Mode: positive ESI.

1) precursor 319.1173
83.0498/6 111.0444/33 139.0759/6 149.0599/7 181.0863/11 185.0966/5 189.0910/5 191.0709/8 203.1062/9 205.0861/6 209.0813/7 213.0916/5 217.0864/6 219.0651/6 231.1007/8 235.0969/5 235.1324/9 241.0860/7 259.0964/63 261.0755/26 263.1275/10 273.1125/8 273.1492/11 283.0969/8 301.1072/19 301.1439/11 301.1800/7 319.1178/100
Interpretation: Ion formula C17H19O6+; adduct and structure open. May be an in-source fragment. Observed at 389 s.
Peaks: m/z 83.0498 C5H7O+; m/z 111.0444 C6H7O2+; m/z 139.0759 C8H11O2+; m/z 149.0599 C9H9O2+; m/z 181.0863 C10H13O3+; m/z 185.0966 C13H13O+; m/z 189.0910 C12H13O2+; m/z 191.0709 C11H11O3+; m/z 203.1062 C13H15O2+; m/z 205.0861 C12H13O3+; m/z 209.0813 C11H13O4+; m/z 213.0916 C14H13O2+; m/z 217.0864 C13H13O3+; m/z 219.0651 C12H11O4+; m/z 235.0969 C13H15O4+ (loss of C4H4O2); m/z 235.1324 C14H19O3+ (loss of C3O3); m/z 241.0860 C15H13O3+ (loss of C2H6O3); m/z 259.0964 C15H15O4+ (loss of C2H4O2); m/z 261.0755 C14H13O5+ (loss of C3H6O); m/z 263.1275 C15H19O4+ (loss of C2O2); m/z 273.1125 C16H17O4+ (loss of CH2O2); m/z 283.0969 C17H15O4+ (loss of 2 H2O); m/z 301.1072 C17H17O5+ (loss of H2O); m/z 319.1178 precursor

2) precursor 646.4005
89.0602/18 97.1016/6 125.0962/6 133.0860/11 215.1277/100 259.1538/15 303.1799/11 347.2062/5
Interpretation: C29H60NO14+; most likely C29H56O14 as [M+NH4]+. No structure assigned. Observed at 409 s.
Peaks: m/z 89.0602 C4H9O2+; m/z 97.1016 C7H13+; m/z 125.0962 C8H13O+; m/z 133.0860 C6H13O3+; m/z 215.1277 C11H19O4+; m/z 259.1538 C13H23O5+; m/z 303.1799 C15H27O6+; m/z 347.2062 C17H31O7+
Possible structures for C29H56O14 [M+NH4]+ (probability): 0.16 O=C(O)CCCCCCCC(=O)OCCOCCOCCOCCOCCOCCOCCOCCOCCOCCO (in silico); 0.84 none of these

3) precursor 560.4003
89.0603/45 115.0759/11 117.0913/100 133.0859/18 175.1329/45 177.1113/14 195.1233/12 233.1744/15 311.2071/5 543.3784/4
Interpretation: C26H58NO11+; most likely C26H54O11 as [M+NH4]+. No structure assigned. Observed at 406 s.
Peaks: m/z 89.0603 C4H9O2+; m/z 115.0759 C6H11O2+; m/z 117.0913 C6H13O2+; m/z 133.0859 C6H13O3+; m/z 175.1329 C9H19O3+; m/z 195.1233 C8H19O5+; m/z 233.1744 C12H25O4+; m/z 311.2071 C14H31O7+
Possible structures for C26H54O11 [M+NH4]+ (probability): 0.18 CC(CO)OCC(C)OCC(C)OCC(C)OCC(C)OCC(C)OCCOCCOCCOCCO (in silico); 0.82 none of these

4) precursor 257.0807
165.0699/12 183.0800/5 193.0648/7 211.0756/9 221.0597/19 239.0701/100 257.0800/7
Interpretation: C15H13O4+; most likely C15H12O4 as [M+H]+. No structure assigned. Observed at 418 s.
Peaks: m/z 165.0699 C13H9+ (loss of C2H4O4); m/z 183.0800 C13H11O+ (loss of C2H2O3); m/z 193.0648 C14H9O+ (loss of CH2O2 + H2O); m/z 211.0756 C14H11O2+ (loss of CH2O2); m/z 221.0597 C15H9O2+ (loss of 2 H2O); m/z 239.0701 C15H11O3+ (loss of H2O); m/z 257.0800 precursor

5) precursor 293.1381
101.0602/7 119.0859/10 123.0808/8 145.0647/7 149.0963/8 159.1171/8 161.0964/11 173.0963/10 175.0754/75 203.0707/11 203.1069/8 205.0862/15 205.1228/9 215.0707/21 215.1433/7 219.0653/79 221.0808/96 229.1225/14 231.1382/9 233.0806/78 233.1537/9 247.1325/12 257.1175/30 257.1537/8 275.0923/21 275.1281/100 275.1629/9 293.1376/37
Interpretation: C16H21O5+; most likely C16H20O5 as [M+H]+. No structure assigned. Observed at 407 s.
Peaks: m/z 101.0602 C5H9O2+; m/z 119.0859 C9H11+; m/z 123.0808 C8H11O+; m/z 145.0647 C10H9O+; m/z 149.0963 C10H13O+; m/z 159.1171 C12H15+; m/z 161.0964 C11H13O+; m/z 173.0963 C12H13O+; m/z 175.0754 C11H11O2+; m/z 203.0707 C12H11O3+ (loss of C4H10O2); m/z 203.1069 C13H15O2+ (loss of C3H6O3); m/z 205.0862 C12H13O3+ (loss of C4H8O2); m/z 205.1228 C13H17O2+ (loss of C3H4O3); m/z 215.0707 C13H11O3+ (loss of C3H10O2); m/z 215.1433 C15H19O+ (loss of CH2O4); m/z 219.0653 C12H11O4+ (loss of C4H10O); m/z 221.0808 C12H13O4+ (loss of C4H8O); m/z 229.1225 C15H17O2+ (loss of CH2O2 + H2O); m/z 231.1382 C15H19O2+ (loss of CH2O3); m/z 233.0806 C13H13O4+ (loss of C3H8O); m/z 247.1325 C15H19O3+ (loss of CH2O2); m/z 257.1175 C16H17O3+ (loss of 2 H2O); m/z 275.1281 C16H19O4+ (loss of H2O); m/z 293.1376 precursor

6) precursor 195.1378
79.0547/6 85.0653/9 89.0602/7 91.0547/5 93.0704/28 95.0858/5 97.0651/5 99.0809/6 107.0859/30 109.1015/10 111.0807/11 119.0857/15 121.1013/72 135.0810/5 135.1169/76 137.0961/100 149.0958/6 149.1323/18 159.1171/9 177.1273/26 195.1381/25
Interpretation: Ion formula C12H19O2+; adduct and structure open. Observed at 403 s.
Peaks: m/z 79.0547 C6H7+; m/z 85.0653 C5H9O+; m/z 91.0547 C7H7+; m/z 93.0704 C7H9+; m/z 95.0858 C7H11+; m/z 97.0651 C6H9O+ (loss of C6H10O); m/z 99.0809 C6H11O+ (loss of C6H8O); m/z 107.0859 C8H11+ (loss of C4H8O2); m/z 109.1015 C8H13+ (loss of C4H6O2); m/z 111.0807 C7H11O+ (loss of C5H8O); m/z 119.0857 C9H11+ (loss of C3H8O2); m/z 121.1013 C9H13+ (loss of C3H6O2); m/z 135.0810 C9H11O+ (loss of C3H8O); m/z 135.1169 C10H15+ (loss of C2H4O2); m/z 137.0961 C9H13O+ (loss of C3H6O); m/z 149.0958 C10H13O+ (loss of C2H6O); m/z 149.1323 C11H17+ (loss of CH2O2); m/z 159.1171 C12H15+ (loss of 2 H2O); m/z 177.1273 C12H17O+ (loss of H2O); m/z 195.1381 precursor

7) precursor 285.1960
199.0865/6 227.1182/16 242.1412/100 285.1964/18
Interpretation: C18H25N2O+; most likely C18H24N2O as [M+H]+. No structure assigned. Observed at 391 s.
Peaks: m/z 199.0865 C12H11N2O+ (loss of C6H14); m/z 227.1182 C14H15N2O+ (loss of C4H10); m/z 242.1412 C15H18N2O+•; m/z 285.1964 precursor

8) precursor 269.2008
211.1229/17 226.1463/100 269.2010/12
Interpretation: C18H25N2+; most likely C18H24N2 as [M+H]+. No structure assigned. Observed at 403 s.
Peaks: m/z 211.1229 C14H15N2+ (loss of C4H10); m/z 226.1463 C15H18N2+•; m/z 269.2010 precursor
Possible structures for C18H24N2 [M+H]+ (probability): 0.22 4-N-phenyl-1-N,4-N-di(propan-2-yl)benzene-1,4-diamine, CC(C)Nc1ccc(N(c2ccccc2)C(C)C)cc1; 0.03 N-propan-2-yl-4-[4-(propan-2-ylamino)phenyl]aniline, CC(C)Nc1ccc(-c2ccc(NC(C)C)cc2)cc1; 0.75 none of these

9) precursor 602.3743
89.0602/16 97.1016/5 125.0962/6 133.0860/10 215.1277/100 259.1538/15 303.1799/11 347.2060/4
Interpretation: C27H56NO13+; most likely C27H52O13 as [M+NH4]+. No structure assigned. Observed at 404 s.
Peaks: m/z 89.0602 C4H9O2+; m/z 97.1016 C7H13+; m/z 125.0962 C8H13O+; m/z 133.0860 C6H13O3+; m/z 215.1277 C11H19O4+; m/z 259.1538 C13H23O5+; m/z 303.1799 C15H27O6+
Possible structures for C27H52O13 [M+NH4]+ (probability): 0.15 O=C(O)CCCCCCCC(=O)OCCOCCOCCOCCOCCOCCOCCOCCOCCO (in silico); 0.07 O=C(CCCCCCCC(=O)OCCOCCOCCOCCOCCO)OCCOCCOCCOCCO (in silico); 0.78 none of these

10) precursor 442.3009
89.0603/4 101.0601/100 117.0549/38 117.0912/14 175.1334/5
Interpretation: C20H44NO9+; most likely C20H40O9 as [M+NH4]+. No structure assigned. Observed at 400 s.
Peaks: m/z 89.0603 C4H9O2+; m/z 101.0601 C5H9O2+; m/z 117.0549 C5H9O3+; m/z 117.0912 C6H13O2+; m/z 175.1334 C9H19O3+

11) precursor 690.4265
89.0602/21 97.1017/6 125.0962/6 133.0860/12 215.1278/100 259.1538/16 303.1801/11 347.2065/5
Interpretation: C31H64NO15+; most likely C31H60O15 as [M+NH4]+. No structure assigned. Observed at 413 s.
Peaks: m/z 89.0602 C4H9O2+; m/z 97.1017 C7H13+; m/z 125.0962 C8H13O+; m/z 133.0860 C6H13O3+; m/z 215.1278 C11H19O4+; m/z 259.1538 C13H23O5+; m/z 303.1801 C15H27O6+; m/z 347.2065 C17H31O7+
Possible structures for C31H60O15 [M+NH4]+ (probability): 0.20 O=C(O)CCCCCCCC(=O)OCCOCCOCCOCCOCCOCCOCCOCCOCCOCCOCCO (in silico); 0.80 none of these

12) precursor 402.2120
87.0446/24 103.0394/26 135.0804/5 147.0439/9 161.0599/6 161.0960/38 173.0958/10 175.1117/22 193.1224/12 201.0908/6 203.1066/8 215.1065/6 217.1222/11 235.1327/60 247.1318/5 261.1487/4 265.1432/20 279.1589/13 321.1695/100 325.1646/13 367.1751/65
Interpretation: C19H32NO8+; most likely C19H28O8 as [M+NH4]+. No structure assigned. Observed at 405 s.
Peaks: m/z 87.0446 C4H7O2+; m/z 103.0394 C4H7O3+; m/z 135.0804 C9H11O+; m/z 147.0439 C9H7O2+; m/z 161.0599 C10H9O2+; m/z 161.0960 C11H13O+; m/z 173.0958 C12H13O+; m/z 175.1117 C12H15O+; m/z 193.1224 C12H17O2+; m/z 201.0908 C13H13O2+; m/z 203.1066 C13H15O2+; m/z 215.1065 C14H15O2+; m/z 217.1222 C14H17O2+; m/z 235.1327 C14H19O3+; m/z 261.1487 C16H21O3+; m/z 265.1432 C15H21O4+; m/z 279.1589 C16H23O4+; m/z 321.1695 C18H25O5+ (loss of CH7NO3); m/z 325.1646 C17H25O6+ (loss of C2H7NO2); m/z 367.1751 C19H27O7+ (loss of H2O + NH3)

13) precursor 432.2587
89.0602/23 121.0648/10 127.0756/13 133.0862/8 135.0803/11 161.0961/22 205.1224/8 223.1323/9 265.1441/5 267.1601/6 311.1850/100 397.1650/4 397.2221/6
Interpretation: C21H38NO8+; most likely C21H34O8 as [M+NH4]+. No structure assigned. Observed at 404 s.
Peaks: m/z 89.0602 C4H9O2+; m/z 121.0648 C8H9O+; m/z 127.0756 C7H11O2+; m/z 133.0862 C6H13O3+; m/z 135.0803 C9H11O+; m/z 161.0961 C11H13O+; m/z 205.1224 C13H17O2+; m/z 267.1601 C15H23O4+; m/z 311.1850 C17H27O5+; m/z 397.2221 C21H33O7+ (loss of H2O + NH3)

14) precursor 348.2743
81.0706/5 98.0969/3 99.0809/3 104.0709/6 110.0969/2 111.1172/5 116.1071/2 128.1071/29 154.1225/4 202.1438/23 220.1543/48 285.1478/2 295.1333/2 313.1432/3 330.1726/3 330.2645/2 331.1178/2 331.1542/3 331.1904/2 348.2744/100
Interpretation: Best ion formula, uncertain: C18H38NO5+. Observed at 389 s.
Peaks: m/z 81.0706 C6H9+; m/z 98.0969 C6H12N+; m/z 99.0809 C6H11O+; m/z 104.0709 C4H10NO2+; m/z 110.0969 C7H12N+; m/z 111.1172 C8H15+; m/z 116.1071 C6H14NO+; m/z 128.1071 C7H14NO+; m/z 154.1225 C9H16NO+; m/z 202.1438 C10H20NO3+; m/z 220.1543 C10H22NO4+; m/z 330.2645 C18H36NO4+ (loss of H2O); m/z 348.2744 precursor

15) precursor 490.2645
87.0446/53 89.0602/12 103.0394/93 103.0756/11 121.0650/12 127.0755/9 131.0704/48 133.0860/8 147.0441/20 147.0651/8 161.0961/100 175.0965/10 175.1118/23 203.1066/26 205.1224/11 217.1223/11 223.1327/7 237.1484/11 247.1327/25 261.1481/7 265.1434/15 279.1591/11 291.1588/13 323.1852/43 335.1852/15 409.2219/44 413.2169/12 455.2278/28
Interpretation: C23H40NO10+; most likely C23H36O10 as [M+NH4]+. No structure assigned. Observed at 418 s.
Peaks: m/z 87.0446 C4H7O2+; m/z 89.0602 C4H9O2+; m/z 103.0394 C4H7O3+; m/z 103.0756 C5H11O2+; m/z 121.0650 C8H9O+; m/z 127.0755 C7H11O2+; m/z 131.0704 C6H11O3+; m/z 133.0860 C6H13O3+; m/z 147.0441 C9H7O2+; m/z 147.0651 C6H11O4+; m/z 161.0961 C11H13O+; m/z 175.0965 C8H15O4+; m/z 175.1118 C12H15O+; m/z 203.1066 C13H15O2+; m/z 205.1224 C13H17O2+; m/z 217.1223 C14H17O2+; m/z 223.1327 C13H19O3+; m/z 237.1484 C14H21O3+; m/z 247.1327 C15H19O3+; m/z 261.1481 C16H21O3+; m/z 265.1434 C15H21O4+; m/z 279.1591 C16H23O4+; m/z 323.1852 C18H27O5+; m/z 409.2219 C22H33O7+ (loss of CH7NO3); m/z 413.2169 C21H33O8+ (loss of C2H7NO2); m/z 455.2278 C23H35O9+ (loss of H2O + NH3)

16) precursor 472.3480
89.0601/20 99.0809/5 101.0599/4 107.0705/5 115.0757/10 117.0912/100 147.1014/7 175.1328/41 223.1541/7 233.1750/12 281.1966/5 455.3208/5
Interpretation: C22H50NO9+; most likely C22H46O9 as [M+NH4]+. No structure assigned. Observed at 389 s.
Peaks: m/z 89.0601 C4H9O2+; m/z 99.0809 C6H11O+; m/z 101.0599 C5H9O2+; m/z 107.0705 C4H11O3+; m/z 115.0757 C6H11O2+; m/z 117.0912 C6H13O2+; m/z 147.1014 C7H15O3+; m/z 175.1328 C9H19O3+; m/z 223.1541 C10H23O5+; m/z 233.1750 C12H25O4+; m/z 281.1966 C13H29O6+
Possible structures for C22H46O9 [M+NH4]+ (probability): 0.09 CC(CO)OCC(C)OCC(C)OCC(C)OCC(C)OCC(C)OCCOCCO (in silico); 0.04 COCC(O)COC(C)COC(C)COC(C)COC(C)COC(C)COC(C)CO; 0.87 none of these

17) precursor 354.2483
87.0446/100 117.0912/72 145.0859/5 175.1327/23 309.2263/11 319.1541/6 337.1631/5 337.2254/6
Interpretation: C16H36NO7+; most likely C16H32O7 as [M+NH4]+. No structure assigned. Observed at 406 s.
Peaks: m/z 87.0446 C4H7O2+; m/z 117.0912 C6H13O2+; m/z 145.0859 C7H13O3+; m/z 175.1327 C9H19O3+
Possible structures for C16H32O7 [M+NH4]+ (probability): 0.08 CC(O)COC(C)COC(C)COC(C)COC(C)COC=O (in silico); 0.06 O=COCCCOCCCOCCCOCCCOCCCO (in silico); 0.86 none of these

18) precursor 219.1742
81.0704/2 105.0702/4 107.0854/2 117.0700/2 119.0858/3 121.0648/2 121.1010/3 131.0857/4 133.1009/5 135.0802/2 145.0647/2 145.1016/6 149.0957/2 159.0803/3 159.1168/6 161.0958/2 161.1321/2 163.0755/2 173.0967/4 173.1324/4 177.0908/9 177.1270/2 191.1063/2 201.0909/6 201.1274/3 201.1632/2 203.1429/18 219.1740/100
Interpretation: Ion formula C15H23O+; adduct and structure open. Observed at 413 s.
Peaks: m/z 81.0704 C6H9+; m/z 105.0702 C8H9+; m/z 107.0854 C8H11+; m/z 117.0700 C9H9+; m/z 119.0858 C9H11+; m/z 121.0648 C8H9O+ (loss of C7H14); m/z 121.1010 C9H13+ (loss of C6H10O); m/z 131.0857 C10H11+ (loss of C5H12O); m/z 133.1009 C10H13+ (loss of C5H10O); m/z 135.0802 C9H11O+ (loss of C6H12); m/z 145.1016 C11H13+ (loss of C4H10O); m/z 149.0957 C10H13O+ (loss of C5H10); m/z 159.1168 C12H15+ (loss of C3H8O); m/z 161.0958 C11H13O+ (loss of C4H10); m/z 161.1321 C12H17+ (loss of C3H6O); m/z 173.1324 C13H17+ (loss of C2H6O); m/z 177.1270 C12H17O+ (loss of C3H6); m/z 203.1429 C14H19O+ (loss of CH4); m/z 219.1740 precursor

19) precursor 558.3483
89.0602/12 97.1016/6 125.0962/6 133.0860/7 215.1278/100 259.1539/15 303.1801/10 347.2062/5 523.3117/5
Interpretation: C25H52NO12+; most likely C25H48O12 as [M+NH4]+. No structure assigned. Observed at 399 s.
Peaks: m/z 89.0602 C4H9O2+; m/z 97.1016 C7H13+; m/z 125.0962 C8H13O+; m/z 133.0860 C6H13O3+; m/z 215.1278 C11H19O4+; m/z 259.1539 C13H23O5+; m/z 303.1801 C15H27O6+; m/z 523.3117 C25H47O11+ (loss of H2O + NH3)
Possible structures for C25H48O12 [M+NH4]+ (probability): 0.13 O=C(O)CCCCCCCC(=O)OCCOCCOCCOCCOCCOCCOCCOCCO (in silico); 0.09 O=C(CCCCCCCC(=O)OCCOCCOCCOCCO)OCCOCCOCCOCCO (in silico); 0.78 none of these

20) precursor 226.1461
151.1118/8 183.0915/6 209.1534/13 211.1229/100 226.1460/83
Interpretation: No annotation. Observed at 404 s.

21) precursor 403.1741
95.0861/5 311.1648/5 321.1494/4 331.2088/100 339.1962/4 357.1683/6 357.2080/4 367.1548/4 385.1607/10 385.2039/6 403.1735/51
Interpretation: Unknown. Observed at 388 s.

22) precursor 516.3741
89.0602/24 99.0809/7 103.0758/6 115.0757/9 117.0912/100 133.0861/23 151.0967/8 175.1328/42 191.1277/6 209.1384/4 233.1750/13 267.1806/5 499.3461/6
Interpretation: C24H54NO10+; most likely C24H50O10 as [M+NH4]+. No structure assigned. Observed at 397 s.
Peaks: m/z 89.0602 C4H9O2+; m/z 99.0809 C6H11O+; m/z 103.0758 C5H11O2+; m/z 115.0757 C6H11O2+; m/z 117.0912 C6H13O2+; m/z 133.0861 C6H13O3+; m/z 151.0967 C6H15O4+; m/z 175.1328 C9H19O3+; m/z 191.1277 C9H19O4+; m/z 209.1384 C9H21O5+; m/z 233.1750 C12H25O4+; m/z 267.1806 C12H27O6+

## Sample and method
Source given for the study: environmental samples
Acquired on: Q Exactive
Preparation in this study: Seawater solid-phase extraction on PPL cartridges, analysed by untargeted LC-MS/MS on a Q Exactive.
Extract: PPL solid-phase extraction
Material: coastal sea water DOM
Project: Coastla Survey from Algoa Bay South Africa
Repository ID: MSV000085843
